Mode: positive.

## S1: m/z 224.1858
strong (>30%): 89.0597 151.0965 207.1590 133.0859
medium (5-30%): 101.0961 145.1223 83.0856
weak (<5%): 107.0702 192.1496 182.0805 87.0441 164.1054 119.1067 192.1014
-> Best structure, with high confidence: Triethylene glycol monobutyl ether, CCCCOCCOCCOCCO (C10H22O4, [M+NH4]+). Estimated probability 0.96. Retention 320 s.
Ranked candidates for C10H22O4 [M+NH4]+: Triethylene glycol monobutyl ether, CCCCOCCOCCOCCO, p=96%; other, p=4%
Fragment ions: m/z 83.0856 C6H11+ loss of C4H15NO4; m/z 89.0597 C4H9O2+ (piece *CCOCCO); m/z 101.0961 C6H13O+ (piece *CCOCCCC); m/z 107.0702 C4H11O3+ (piece *OCCOCCO); m/z 145.1223 C8H17O2+ (piece *CCOCCOCCCC); m/z 151.0965 C6H15O4+ (piece *OCCOCCOCCO); m/z 207.1590 C10H23O4+ loss of NH3

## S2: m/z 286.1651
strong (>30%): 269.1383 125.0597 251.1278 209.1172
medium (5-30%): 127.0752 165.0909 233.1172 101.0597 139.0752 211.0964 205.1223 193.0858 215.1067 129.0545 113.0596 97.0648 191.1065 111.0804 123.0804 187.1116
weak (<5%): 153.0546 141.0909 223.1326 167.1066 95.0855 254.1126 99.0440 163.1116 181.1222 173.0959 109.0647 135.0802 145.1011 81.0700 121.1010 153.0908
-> Likely formula C14H20O5 ([M+NH4]+, ion C14H24NO5+). Estimated probability 0.99. Retention 322 s.
Ranked candidates for C14H20O5 [M+NH4]+: CC1(C2CCC(C3(C)CCC(=O)O3)O2)CCC(=O)O1, p=47%; other, p=53%
Fragment ions: m/z 97.0648 C6H9O+ loss of C8H15NO4; m/z 101.0597 C5H9O2+ loss of C9H15NO3; m/z 111.0804 C7H11O+ loss of C7H13NO4; m/z 113.0596 C6H9O2+ loss of C8H15NO3; m/z 125.0597 C7H9O2+ loss of C7H15NO3; m/z 127.0752 C7H11O2+ loss of C7H13NO3; m/z 129.0545 C6H9O3+ loss of C8H15NO2; m/z 139.0752 C8H11O2+ loss of C6H13NO3; m/z 141.0909 C8H13O2+ loss of C6H11NO3; m/z 153.0546 C8H9O3+ loss of C6H15NO2; m/z 165.0909 C10H13O2+ loss of C4H11NO3; m/z 187.1116 C13H15O+ loss of CH9NO4; m/z 191.1065 C12H15O2+ loss of C2H9NO3; m/z 193.0858 C11H13O3+ loss of C3H11NO2; m/z 205.1223 C13H17O2+ loss of CH7NO3; m/z 209.1172 C12H17O3+ loss of C2H7NO2; m/z 211.0964 C11H15O4+ loss of C3H9NO; m/z 215.1067 C14H15O2+ loss of H9NO3; m/z 233.1172 C14H17O3+ loss of 2 H2O + NH3; m/z 251.1278 C14H19O4+ loss of H2O + NH3; m/z 269.1383 C14H21O5+ loss of NH3

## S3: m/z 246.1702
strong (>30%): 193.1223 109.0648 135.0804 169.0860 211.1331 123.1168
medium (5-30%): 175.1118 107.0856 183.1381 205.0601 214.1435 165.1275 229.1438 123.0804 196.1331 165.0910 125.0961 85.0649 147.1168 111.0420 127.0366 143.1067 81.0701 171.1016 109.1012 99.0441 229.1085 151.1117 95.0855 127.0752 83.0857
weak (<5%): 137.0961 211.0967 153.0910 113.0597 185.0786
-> Composition C12H24NO4+; not identified further. Estimated probability 1.00. Retention 323 s.
Fragment ions: m/z 81.0701 C6H9+ loss of C6H15NO4; m/z 83.0857 C6H11+ loss of C6H13NO4; m/z 85.0649 C5H9O+ loss of C7H15NO3; m/z 95.0855 C7H11+ loss of C5H13NO4; m/z 99.0441 C5H7O2+ loss of C7H17NO2; m/z 107.0856 C8H11+ loss of C4H13NO4; m/z 109.0648 C7H9O+ loss of C5H15NO3; m/z 109.1012 C8H13+ loss of C4H11NO4; m/z 123.1168 C9H15+ loss of C3H9NO4; m/z 125.0961 C8H13O+ loss of C4H11NO3; m/z 127.0752 C7H11O2+ loss of C5H13NO2; m/z 135.0804 C9H11O+ loss of C3H13NO3; m/z 137.0961 C9H13O+ loss of C3H11NO3; m/z 143.1067 C8H15O2+ loss of C4H9NO2; m/z 147.1168 C11H15+ loss of CH9NO4; m/z 151.1117 C10H15O+ loss of C2H9NO3; m/z 165.0910 C10H13O2+ loss of C2H11NO2; m/z 165.1275 C11H17O+ loss of CH7NO3; m/z 169.0860 C9H13O3+ loss of C3H11NO; m/z 171.1016 C9H15O3+ loss of C3H9NO; m/z 175.1118 C12H15O+ loss of H9NO3; m/z 183.1381 C11H19O2+ loss of CH5NO2; m/z 193.1223 C12H17O2+ loss of 2 H2O + NH3; m/z 196.1331 C11H18NO2+ loss of CH6O2; m/z 211.1331 C12H19O3+ loss of H2O + NH3; m/z 214.1435 C11H20NO3+ loss of CH4O; m/z 229.1438 C12H21O4+ loss of NH3

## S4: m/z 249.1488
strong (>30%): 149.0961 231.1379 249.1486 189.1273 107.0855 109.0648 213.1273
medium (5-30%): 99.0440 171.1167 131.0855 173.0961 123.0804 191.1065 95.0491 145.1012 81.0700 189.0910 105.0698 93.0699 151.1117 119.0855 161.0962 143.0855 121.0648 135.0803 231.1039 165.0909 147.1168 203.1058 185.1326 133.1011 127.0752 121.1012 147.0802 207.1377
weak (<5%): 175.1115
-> Composition C15H21O3+; not identified further. Estimated probability 1.00. Retention 323 s.
Fragment ions: m/z 81.0700 C6H9+ loss of C9H12O3; m/z 93.0699 C7H9+ loss of C8H12O3; m/z 95.0491 C6H7O+ loss of C9H14O2; m/z 99.0440 C5H7O2+ loss of C10H14O; m/z 105.0698 C8H9+ loss of C7H12O3; m/z 107.0855 C8H11+ loss of C7H10O3; m/z 109.0648 C7H9O+ loss of C8H12O2; m/z 119.0855 C9H11+ loss of C6H10O3; m/z 121.0648 C8H9O+ loss of C7H12O2; m/z 127.0752 C7H11O2+ loss of C8H10O; m/z 131.0855 C10H11+ loss of C5H10O3; m/z 135.0803 C9H11O+ loss of C6H10O2; m/z 143.0855 C11H11+ loss of C4H10O3; m/z 145.1012 C11H13+ loss of C4H8O3; m/z 147.0802 C10H11O+ loss of C5H10O2; m/z 147.1168 C11H15+ loss of C4H6O3; m/z 149.0961 C10H13O+ loss of C5H8O2; m/z 151.1117 C10H15O+ loss of C5H6O2; m/z 161.0962 C11H13O+ loss of C4H8O2; m/z 165.0909 C10H13O2+ loss of C5H8O; m/z 171.1167 C13H15+ loss of C2H6O3; m/z 173.0961 C12H13O+ loss of C3H8O2; m/z 175.1115 C12H15O+ loss of C3H6O2; m/z 185.1326 C14H17+ loss of CH2O2 + H2O; m/z 189.0910 C12H13O2+ loss of C3H8O; m/z 189.1273 C13H17O+ loss of C2H4O2; m/z 191.1065 C12H15O2+ loss of C3H6O; m/z 203.1058 C13H15O2+ loss of C2H6O; m/z 207.1377 C13H19O2+ loss of C2H2O; m/z 213.1273 C15H17O+ loss of 2 H2O; m/z 231.1379 C15H19O2+ loss of H2O; m/z 249.1486 C15H21O3+ (precursor)

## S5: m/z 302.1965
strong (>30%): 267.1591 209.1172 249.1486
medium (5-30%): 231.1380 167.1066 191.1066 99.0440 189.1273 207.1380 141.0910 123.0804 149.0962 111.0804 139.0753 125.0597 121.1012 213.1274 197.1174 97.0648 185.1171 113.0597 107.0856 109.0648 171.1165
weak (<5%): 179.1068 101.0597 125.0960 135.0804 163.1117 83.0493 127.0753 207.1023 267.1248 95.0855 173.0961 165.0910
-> Composition C15H28NO5+; not identified further. Estimated probability 1.00. Retention 324 s.
Fragment ions: m/z 83.0493 C5H7O+; m/z 95.0855 C7H11+; m/z 97.0648 C6H9O+; m/z 99.0440 C5H7O2+; m/z 101.0597 C5H9O2+; m/z 107.0856 C8H11+ loss of C7H17NO5; m/z 109.0648 C7H9O+ loss of C8H19NO4; m/z 111.0804 C7H11O+ loss of C8H17NO4; m/z 113.0597 C6H9O2+ loss of C9H19NO3; m/z 125.0597 C7H9O2+ loss of C8H19NO3; m/z 125.0960 C8H13O+ loss of C7H15NO4; m/z 127.0753 C7H11O2+ loss of C8H17NO3; m/z 135.0804 C9H11O+ loss of C6H17NO4; m/z 139.0753 C8H11O2+ loss of C7H17NO3; m/z 141.0910 C8H13O2+ loss of C7H15NO3; m/z 149.0962 C10H13O+ loss of C5H15NO4; m/z 163.1117 C11H15O+ loss of C4H13NO4; m/z 167.1066 C10H15O2+ loss of C5H13NO3; m/z 171.1165 C13H15+ loss of C2H13NO5; m/z 173.0961 C12H13O+ loss of C3H15NO4; m/z 185.1171 C10H17O3+ loss of C5H11NO2; m/z 189.1273 C13H17O+ loss of C2H11NO4; m/z 191.1066 C12H15O2+ loss of C3H13NO3; m/z 197.1174 C11H17O3+ loss of C4H11NO2; m/z 207.1023 C12H15O3+ loss of C3H13NO2; m/z 207.1380 C13H19O2+ loss of C2H9NO3; m/z 209.1172 C12H17O3+ loss of C3H11NO2; m/z 213.1274 C15H17O+ loss of H11NO4; m/z 231.1380 C15H19O2+ loss of H9NO3; m/z 249.1486 C15H21O3+ loss of 2 H2O + NH3; m/z 267.1591 C15H23O4+ loss of H2O + NH3

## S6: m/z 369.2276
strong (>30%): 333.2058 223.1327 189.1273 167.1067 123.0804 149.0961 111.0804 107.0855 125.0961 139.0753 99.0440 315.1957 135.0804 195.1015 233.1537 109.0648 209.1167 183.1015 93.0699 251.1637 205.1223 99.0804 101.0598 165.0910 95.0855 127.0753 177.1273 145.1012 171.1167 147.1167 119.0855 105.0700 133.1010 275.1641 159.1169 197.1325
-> Composition C20H33O6+; not identified further. Estimated probability 0.97. Retention 324 s.
Fragment ions: m/z 93.0699 C7H9+; m/z 95.0855 C7H11+; m/z 99.0440 C5H7O2+; m/z 99.0804 C6H11O+; m/z 101.0598 C5H9O2+; m/z 105.0700 C8H9+; m/z 107.0855 C8H11+; m/z 109.0648 C7H9O+; m/z 111.0804 C7H11O+; m/z 119.0855 C9H11+; m/z 125.0961 C8H13O+; m/z 127.0753 C7H11O2+; m/z 135.0804 C9H11O+; m/z 139.0753 C8H11O2+; m/z 145.1012 C11H13+; m/z 147.1167 C11H15+; m/z 149.0961 C10H13O+; m/z 159.1169 C12H15+; m/z 165.0910 C10H13O2+; m/z 167.1067 C10H15O2+; m/z 171.1167 C13H15+ loss of C7H18O6; m/z 177.1273 C12H17O+ loss of C8H16O5; m/z 183.1015 C10H15O3+ loss of C10H18O3; m/z 189.1273 C13H17O+ loss of C7H16O5; m/z 195.1015 C11H15O3+ loss of C9H18O3; m/z 197.1325 C15H17+ loss of C5H16O6; m/z 205.1223 C13H17O2+ loss of C7H16O4; m/z 209.1167 C12H17O3+ loss of C8H16O3; m/z 223.1327 C13H19O3+ loss of C7H14O3; m/z 233.1537 C15H21O2+ loss of C5H12O4; m/z 251.1637 C15H23O3+ loss of C5H10O3; m/z 275.1641 C17H23O3+ loss of C3H10O3; m/z 315.1957 C20H27O3+ loss of 3 H2O; m/z 333.2058 C20H29O4+ loss of 2 H2O

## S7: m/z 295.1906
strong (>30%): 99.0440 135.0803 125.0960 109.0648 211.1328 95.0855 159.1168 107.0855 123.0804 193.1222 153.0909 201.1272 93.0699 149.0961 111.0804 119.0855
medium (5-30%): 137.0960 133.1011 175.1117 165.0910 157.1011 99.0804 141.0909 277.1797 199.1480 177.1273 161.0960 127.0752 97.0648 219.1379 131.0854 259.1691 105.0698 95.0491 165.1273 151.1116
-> Likely formula C17H26O4 ([M+H]+, ion C17H27O4+). Estimated probability 0.81. Retention 325 s.
Fragment ions: m/z 93.0699 C7H9+; m/z 95.0491 C6H7O+; m/z 95.0855 C7H11+; m/z 97.0648 C6H9O+ loss of C11H18O3; m/z 99.0440 C5H7O2+ loss of C12H20O2; m/z 99.0804 C6H11O+ loss of C11H16O3; m/z 105.0698 C8H9+ loss of C9H18O4; m/z 107.0855 C8H11+ loss of C9H16O4; m/z 109.0648 C7H9O+ loss of C10H18O3; m/z 111.0804 C7H11O+ loss of C10H16O3; m/z 119.0855 C9H11+ loss of C8H16O4; m/z 125.0960 C8H13O+ loss of C9H14O3; m/z 127.0752 C7H11O2+ loss of C10H16O2; m/z 131.0854 C10H11+ loss of C7H16O4; m/z 135.0803 C9H11O+ loss of C8H16O3; m/z 137.0960 C9H13O+ loss of C8H14O3; m/z 141.0909 C8H13O2+ loss of C9H14O2; m/z 149.0961 C10H13O+ loss of C7H14O3; m/z 151.1116 C10H15O+ loss of C7H12O3; m/z 153.0909 C9H13O2+ loss of C8H14O2; m/z 157.1011 C12H13+ loss of C5H14O4; m/z 159.1168 C12H15+ loss of C5H12O4; m/z 161.0960 C11H13O+ loss of C6H14O3; m/z 165.0910 C10H13O2+ loss of C7H14O2; m/z 165.1273 C11H17O+ loss of C6H10O3; m/z 175.1117 C12H15O+ loss of C5H12O3; m/z 177.1273 C12H17O+ loss of C5H10O3; m/z 193.1222 C12H17O2+ loss of C5H10O2; m/z 199.1480 C15H19+ loss of C2H8O4; m/z 201.1272 C14H17O+ loss of C3H10O3; m/z 211.1328 C12H19O3+ loss of C5H8O; m/z 219.1379 C14H19O2+ loss of C3H8O2; m/z 259.1691 C17H23O2+ loss of 2 H2O; m/z 277.1797 C17H25O3+ loss of H2O

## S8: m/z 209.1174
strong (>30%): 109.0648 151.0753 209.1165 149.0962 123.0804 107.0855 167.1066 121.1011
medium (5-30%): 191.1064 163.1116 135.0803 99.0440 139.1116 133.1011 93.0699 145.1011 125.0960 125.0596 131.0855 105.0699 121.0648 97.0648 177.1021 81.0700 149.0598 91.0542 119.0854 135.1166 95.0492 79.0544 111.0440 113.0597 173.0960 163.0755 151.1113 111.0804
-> Composition C12H17O3+; not identified further. Estimated probability 1.00. Retention 327 s.
Fragment ions: m/z 79.0544 C6H7+ loss of C6H10O3; m/z 81.0700 C6H9+ loss of C6H8O3; m/z 91.0542 C7H7+ loss of C5H10O3; m/z 93.0699 C7H9+ loss of C5H8O3; m/z 95.0492 C6H7O+ loss of C6H10O2; m/z 97.0648 C6H9O+ loss of C6H8O2; m/z 99.0440 C5H7O2+ loss of C7H10O; m/z 105.0699 C8H9+ loss of C4H8O3; m/z 107.0855 C8H11+ loss of C4H6O3; m/z 109.0648 C7H9O+ loss of C5H8O2; m/z 111.0440 C6H7O2+ loss of C6H10O; m/z 111.0804 C7H11O+ loss of C5H6O2; m/z 113.0597 C6H9O2+ loss of C6H8O; m/z 119.0854 C9H11+ loss of C3H6O3; m/z 121.0648 C8H9O+ loss of C4H8O2; m/z 125.0596 C7H9O2+ loss of C5H8O; m/z 125.0960 C8H13O+ loss of C4H4O2; m/z 131.0855 C10H11+ loss of C2H6O3; m/z 135.0803 C9H11O+ loss of C3H6O2; m/z 135.1166 C10H15+ loss of C2H2O3; m/z 139.1116 C9H15O+ loss of C3H2O2; m/z 145.1011 C11H13+ loss of CH2O2 + H2O; m/z 149.0598 C9H9O2+ loss of C3H8O; m/z 149.0962 C10H13O+ loss of C2H4O2; m/z 151.0753 C9H11O2+ loss of C3H6O; m/z 151.1113 C10H15O+ loss of C2H2O2; m/z 163.0755 C10H11O2+ loss of C2H6O; m/z 163.1116 C11H15O+ loss of CH2O2; m/z 167.1066 C10H15O2+ loss of C2H2O; m/z 173.0960 C12H13O+ loss of 2 H2O; m/z 191.1064 C12H15O2+ loss of H2O; m/z 209.1165 C12H17O3+ (precursor)

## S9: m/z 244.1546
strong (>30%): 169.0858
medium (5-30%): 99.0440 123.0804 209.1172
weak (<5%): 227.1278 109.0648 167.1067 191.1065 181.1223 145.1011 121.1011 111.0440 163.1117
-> Composition C12H22NO4+; not identified further. Estimated probability 1.00. Retention 329 s.
Fragment ions: m/z 99.0440 C5H7O2+ loss of C7H15NO2; m/z 169.0858 C9H13O3+ loss of C3H9NO; m/z 209.1172 C12H17O3+ loss of H2O + NH3; m/z 227.1278 C12H19O4+ loss of NH3

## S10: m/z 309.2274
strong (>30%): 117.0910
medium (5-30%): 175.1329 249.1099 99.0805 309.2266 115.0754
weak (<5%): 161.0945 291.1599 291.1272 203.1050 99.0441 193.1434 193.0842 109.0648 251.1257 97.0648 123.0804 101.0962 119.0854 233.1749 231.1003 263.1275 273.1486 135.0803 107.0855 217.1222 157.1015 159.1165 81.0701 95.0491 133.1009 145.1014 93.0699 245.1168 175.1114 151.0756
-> Likely formula C15H32O6 ([M+H]+, ion C15H33O6+). Estimated probability 0.96. Retention 330 s.
Fragment ions: m/z 99.0805 C6H11O+; m/z 115.0754 C6H11O2+ loss of C9H22O4; m/z 117.0910 C6H13O2+ loss of C9H20O4; m/z 175.1329 C9H19O3+ loss of C6H14O3; m/z 309.2266 C15H33O6+ (precursor)

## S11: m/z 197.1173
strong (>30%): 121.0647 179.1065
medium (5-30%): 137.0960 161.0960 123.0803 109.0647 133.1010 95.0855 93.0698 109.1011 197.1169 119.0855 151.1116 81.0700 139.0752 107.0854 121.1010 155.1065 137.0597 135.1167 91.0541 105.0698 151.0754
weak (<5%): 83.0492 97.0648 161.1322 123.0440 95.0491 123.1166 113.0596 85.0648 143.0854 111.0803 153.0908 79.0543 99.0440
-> Composition C11H17O3+; not identified further. Estimated probability 1.00. Retention 331 s.
Fragment ions: m/z 81.0700 C6H9+ loss of C5H8O3; m/z 83.0492 C5H7O+ loss of C6H10O2; m/z 91.0541 C7H7+ loss of C4H10O3; m/z 93.0698 C7H9+ loss of C4H8O3; m/z 95.0491 C6H7O+ loss of C5H10O2; m/z 95.0855 C7H11+ loss of C4H6O3; m/z 97.0648 C6H9O+ loss of C5H8O2; m/z 105.0698 C8H9+ loss of C3H8O3; m/z 107.0854 C8H11+ loss of C3H6O3; m/z 109.0647 C7H9O+ loss of C4H8O2; m/z 109.1011 C8H13+ loss of C3H4O3; m/z 119.0855 C9H11+ loss of C2H6O3; m/z 121.0647 C8H9O+ loss of C3H8O2; m/z 123.0440 C7H7O2+ loss of C4H10O; m/z 135.1167 C10H15+ loss of CH2O3; m/z 137.0597 C8H9O2+ loss of C3H8O; m/z 137.0960 C9H13O+ loss of C2H4O2; m/z 139.0752 C8H11O2+ loss of C3H6O; m/z 151.0754 C9H11O2+ loss of C2H6O; m/z 151.1116 C10H15O+ loss of CH2O2; m/z 155.1065 C9H15O2+ loss of C2H2O; m/z 161.0960 C11H13O+ loss of 2 H2O; m/z 179.1065 C11H15O2+ loss of H2O; m/z 197.1169 C11H17O3+ (precursor)

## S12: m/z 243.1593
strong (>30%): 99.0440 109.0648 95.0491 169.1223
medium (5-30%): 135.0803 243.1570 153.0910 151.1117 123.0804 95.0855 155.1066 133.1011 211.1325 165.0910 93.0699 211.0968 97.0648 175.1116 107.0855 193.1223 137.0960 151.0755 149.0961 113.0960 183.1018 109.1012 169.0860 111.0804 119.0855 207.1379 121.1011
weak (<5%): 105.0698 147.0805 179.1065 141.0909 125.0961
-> Likely formula C13H22O4 ([M+H]+, ion C13H23O4+). Estimated probability 0.78. Retention 331 s.
Ranked candidates for C13H22O4 [M+H]+: methyl 8,11-dioxododecanoate, COC(=O)CCCCCCC(=O)CCC(C)=O, p=16%; other, p=84%
Fragment ions: m/z 93.0699 C7H9+ loss of C6H14O4; m/z 95.0491 C6H7O+ loss of C7H16O3; m/z 95.0855 C7H11+ loss of C6H12O4; m/z 97.0648 C6H9O+ loss of C7H14O3; m/z 99.0440 C5H7O2+ loss of C8H16O2; m/z 105.0698 C8H9+ loss of C5H14O4; m/z 107.0855 C8H11+ loss of C5H12O4; m/z 109.0648 C7H9O+ loss of C6H14O3; m/z 109.1012 C8H13+ loss of C5H10O4; m/z 111.0804 C7H11O+ loss of C6H12O3; m/z 113.0960 C7H13O+ loss of C6H10O3; m/z 119.0855 C9H11+ loss of C4H12O4; m/z 125.0961 C8H13O+ loss of C5H10O3; m/z 137.0960 C9H13O+ loss of C4H10O3; m/z 141.0909 C8H13O2+ loss of C5H10O2; m/z 147.0805 C10H11O+ loss of C3H12O3; m/z 149.0961 C10H13O+ loss of C3H10O3; m/z 151.1117 C10H15O+ loss of C3H8O3; m/z 153.0910 C9H13O2+ loss of C4H10O2; m/z 155.1066 C9H15O2+ loss of C4H8O2; m/z 165.0910 C10H13O2+ loss of C3H10O2; m/z 169.0860 C9H13O3+ loss of C4H10O; m/z 169.1223 C10H17O2+ loss of C3H6O2; m/z 175.1116 C12H15O+ loss of CH8O3; m/z 179.1065 C11H15O2+ loss of C2H8O2; m/z 183.1018 C10H15O3+ loss of C3H8O; m/z 193.1223 C12H17O2+ loss of CH6O2; m/z 207.1379 C13H19O2+ loss of 2 H2O; m/z 211.1325 C12H19O3+ loss of CH4O; m/z 243.1570 C13H23O4+ (precursor)

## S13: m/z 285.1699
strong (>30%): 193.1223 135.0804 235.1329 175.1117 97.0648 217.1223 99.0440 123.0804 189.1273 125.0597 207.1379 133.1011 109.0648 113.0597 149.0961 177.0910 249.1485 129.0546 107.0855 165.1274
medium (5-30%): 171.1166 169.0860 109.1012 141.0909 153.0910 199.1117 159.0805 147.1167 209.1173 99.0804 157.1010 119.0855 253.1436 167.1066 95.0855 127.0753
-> Composition C15H25O5+; not identified further. Estimated probability 0.99. Retention 332 s.
Fragment ions: m/z 95.0855 C7H11+ loss of C8H14O5; m/z 97.0648 C6H9O+ loss of C9H16O4; m/z 99.0440 C5H7O2+ loss of C10H18O3; m/z 99.0804 C6H11O+ loss of C9H14O4; m/z 107.0855 C8H11+ loss of C7H14O5; m/z 109.0648 C7H9O+ loss of C8H16O4; m/z 109.1012 C8H13+ loss of C7H12O5; m/z 113.0597 C6H9O2+ loss of C9H16O3; m/z 119.0855 C9H11+ loss of C6H14O5; m/z 125.0597 C7H9O2+ loss of C8H16O3; m/z 127.0753 C7H11O2+ loss of C8H14O3; m/z 129.0546 C6H9O3+ loss of C9H16O2; m/z 135.0804 C9H11O+ loss of C6H14O4; m/z 141.0909 C8H13O2+ loss of C7H12O3; m/z 147.1167 C11H15+ loss of C4H10O5; m/z 149.0961 C10H13O+ loss of C5H12O4; m/z 153.0910 C9H13O2+ loss of C6H12O3; m/z 157.1010 C12H13+ loss of C3H12O5; m/z 165.1274 C11H17O+ loss of C4H8O4; m/z 167.1066 C10H15O2+ loss of C5H10O3; m/z 169.0860 C9H13O3+ loss of C6H12O2; m/z 171.1166 C13H15+ loss of C2H10O5; m/z 175.1117 C12H15O+ loss of C3H10O4; m/z 189.1273 C13H17O+ loss of C2H8O4; m/z 193.1223 C12H17O2+ loss of C3H8O3; m/z 199.1117 C14H15O+ loss of CH10O4; m/z 207.1379 C13H19O2+ loss of C2H6O3; m/z 209.1173 C12H17O3+ loss of C3H8O2; m/z 217.1223 C14H17O2+ loss of CH8O3; m/z 235.1329 C14H19O3+ loss of CH6O2; m/z 249.1485 C15H21O3+ loss of 2 H2O; m/z 253.1436 C14H21O4+ loss of CH4O

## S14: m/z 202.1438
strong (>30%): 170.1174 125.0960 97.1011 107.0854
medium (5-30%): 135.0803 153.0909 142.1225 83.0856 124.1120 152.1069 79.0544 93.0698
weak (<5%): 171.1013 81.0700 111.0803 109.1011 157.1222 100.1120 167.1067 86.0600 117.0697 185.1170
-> Composition C10H20NO3+; not identified further. Estimated probability 1.00. Retention 336 s.
Fragment ions: m/z 79.0544 C6H7+ loss of C4H13NO3; m/z 83.0856 C6H11+ loss of C4H9NO3; m/z 93.0698 C7H9+ loss of C3H11NO3; m/z 97.1011 C7H13+ loss of C3H7NO3; m/z 107.0854 C8H11+ loss of C2H9NO3; m/z 124.1120 C8H14N+ loss of C2H6O3; m/z 125.0960 C8H13O+ loss of C2H7NO2; m/z 135.0803 C9H11O+ loss of CH9NO2; m/z 142.1225 C8H16NO+ loss of C2H4O2; m/z 152.1069 C9H14NO+ loss of CH6O2; m/z 153.0909 C9H13O2+ loss of CH7NO; m/z 170.1174 C9H16NO2+ loss of CH4O

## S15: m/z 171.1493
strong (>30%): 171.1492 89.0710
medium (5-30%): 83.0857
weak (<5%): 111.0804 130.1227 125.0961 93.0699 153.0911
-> Likely formula C9H18N2O ([M+H]+, ion C9H19N2O+). Estimated probability 0.95. Retention 337 s.
Ranked candidates for C9H18N2O [M+H]+: 3-Cyclohexyl-1,1-dimethylurea, CN(C)C(=O)NC1CCCCC1, p=10%; other, p=90%
Fragment ions: m/z 83.0857 C6H11+ loss of C3H8N2O; m/z 89.0710 C3H9N2O+ loss of C6H10; m/z 171.1492 C9H19N2O+ (precursor)

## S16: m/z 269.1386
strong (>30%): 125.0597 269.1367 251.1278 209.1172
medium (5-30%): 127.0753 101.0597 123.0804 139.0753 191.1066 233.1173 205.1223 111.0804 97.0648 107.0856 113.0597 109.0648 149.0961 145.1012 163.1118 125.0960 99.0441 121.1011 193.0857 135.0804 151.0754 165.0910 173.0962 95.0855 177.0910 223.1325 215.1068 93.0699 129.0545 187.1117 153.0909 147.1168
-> Unknown. Retention 338 s.

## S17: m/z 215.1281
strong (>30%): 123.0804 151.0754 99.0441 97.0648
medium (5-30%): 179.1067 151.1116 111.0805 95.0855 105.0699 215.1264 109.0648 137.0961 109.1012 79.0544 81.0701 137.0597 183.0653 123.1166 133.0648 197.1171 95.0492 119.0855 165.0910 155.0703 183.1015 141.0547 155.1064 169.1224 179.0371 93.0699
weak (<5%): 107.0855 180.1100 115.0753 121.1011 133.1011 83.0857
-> Composition C11H19O4+; not identified further. Estimated probability 1.00. Retention 340 s.
Fragment ions: m/z 79.0544 C6H7+ loss of C5H12O4; m/z 81.0701 C6H9+ loss of C5H10O4; m/z 83.0857 C6H11+ loss of C5H8O4; m/z 93.0699 C7H9+ loss of C4H10O4; m/z 95.0492 C6H7O+ loss of C5H12O3; m/z 95.0855 C7H11+ loss of C4H8O4; m/z 97.0648 C6H9O+ loss of C5H10O3; m/z 99.0441 C5H7O2+ loss of C6H12O2; m/z 105.0699 C8H9+ loss of C3H10O4; m/z 107.0855 C8H11+ loss of C3H8O4; m/z 109.0648 C7H9O+ loss of C4H10O3; m/z 109.1012 C8H13+ loss of C3H6O4; m/z 111.0805 C7H11O+ loss of C4H8O3; m/z 115.0753 C6H11O2+ loss of C5H8O2; m/z 119.0855 C9H11+ loss of C2H8O4; m/z 123.1166 C9H15+ loss of C2H4O4; m/z 133.0648 C9H9O+ loss of C2H10O3; m/z 137.0597 C8H9O2+ loss of C3H10O2; m/z 137.0961 C9H13O+ loss of C2H6O3; m/z 141.0547 C7H9O3+ loss of C4H10O; m/z 151.0754 C9H11O2+ loss of C2H8O2; m/z 151.1116 C10H15O+ loss of CH2O2 + H2O; m/z 155.0703 C8H11O3+ loss of C3H8O; m/z 155.1064 C9H15O2+ loss of C2H4O2; m/z 165.0910 C10H13O2+ loss of CH6O2; m/z 169.1224 C10H17O2+ loss of CH2O2; m/z 179.1067 C11H15O2+ loss of 2 H2O; m/z 183.1015 C10H15O3+ loss of CH4O; m/z 197.1171 C11H17O3+ loss of H2O; m/z 215.1264 C11H19O4+ (precursor)

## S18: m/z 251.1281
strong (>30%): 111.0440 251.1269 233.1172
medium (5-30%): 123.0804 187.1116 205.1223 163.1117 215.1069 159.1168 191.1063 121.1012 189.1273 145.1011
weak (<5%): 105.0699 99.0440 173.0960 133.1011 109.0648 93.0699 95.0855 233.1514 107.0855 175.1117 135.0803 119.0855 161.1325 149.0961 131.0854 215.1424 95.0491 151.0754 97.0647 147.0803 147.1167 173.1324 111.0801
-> Composition C14H19O4+; not identified further. Estimated probability 0.99. Retention 343 s.
Fragment ions: m/z 93.0699 C7H9+ loss of C7H10O4; m/z 95.0855 C7H11+ loss of C7H8O4; m/z 99.0440 C5H7O2+ loss of C9H12O2; m/z 105.0699 C8H9+ loss of C6H10O4; m/z 109.0648 C7H9O+ loss of C7H10O3; m/z 111.0440 C6H7O2+ loss of C8H12O2; m/z 145.1011 C11H13+ loss of C3H6O4; m/z 159.1168 C12H15+ loss of C2H4O4; m/z 163.1117 C11H15O+ loss of C3H4O3; m/z 173.0960 C12H13O+ loss of C2H6O3; m/z 187.1116 C13H15O+ loss of CH2O2 + H2O; m/z 189.1273 C13H17O+ loss of CH2O3; m/z 191.1063 C12H15O2+ loss of C2H4O2; m/z 205.1223 C13H17O2+ loss of CH2O2; m/z 215.1069 C14H15O2+ loss of 2 H2O; m/z 233.1172 C14H17O3+ loss of H2O; m/z 251.1269 C14H19O4+ (precursor)

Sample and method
Source given for the study: environmental samples
Instrument: Q Exactive
Preparation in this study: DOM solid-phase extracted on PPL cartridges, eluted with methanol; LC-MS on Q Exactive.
Study design: Non-targeted metabolomics of dissolved organic matter extracted from seawater of a Patagonian fjord. Samples were taken at several stations and depths.
This injection: material: seawater dissolved organic matter (PPL extract); extract: PPL solid-phase extraction, methanol; setting: water depth 18 m
Study: DOM - Patagonia Fjord
Keywords: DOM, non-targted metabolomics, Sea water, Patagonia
